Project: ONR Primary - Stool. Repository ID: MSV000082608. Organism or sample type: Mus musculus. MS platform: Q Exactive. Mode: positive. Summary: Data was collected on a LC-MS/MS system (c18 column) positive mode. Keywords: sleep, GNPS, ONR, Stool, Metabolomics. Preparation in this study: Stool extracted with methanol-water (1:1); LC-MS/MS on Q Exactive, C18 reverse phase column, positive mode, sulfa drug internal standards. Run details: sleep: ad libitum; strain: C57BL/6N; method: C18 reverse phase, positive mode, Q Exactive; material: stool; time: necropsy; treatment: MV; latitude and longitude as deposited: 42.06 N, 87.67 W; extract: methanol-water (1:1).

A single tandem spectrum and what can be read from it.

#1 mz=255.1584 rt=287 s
57.0702/9.48 C4H9+ loss of C10H14O4;95.0853/4.33 C7H11+ loss of C7H12O4;109.1009/16.15 C8H13+ loss of C6H10O4;135.0802/5.32 C9H11O+ loss of C5H12O3;137.0957/8.37 C9H13O+ loss of C5H10O3;139.0753/12.29 C8H11O2+ loss of C6H12O2;149.1326/11.89 C11H17+ loss of C3H6O4;151.1479/12.96 C11H19+ loss of C3H4O4;167.1430/7.74 C11H19O+ loss of C3H4O3;191.1423/5.46 C13H19O+ loss of CH2O2 + H2O;193.1582/5.15 C13H21O+ loss of CH2O3;195.1375/100.00 C12H19O2+ loss of C2H4O2;255.1588/6.56 precursor
Result: Composition C14H23O4+; not identified further.
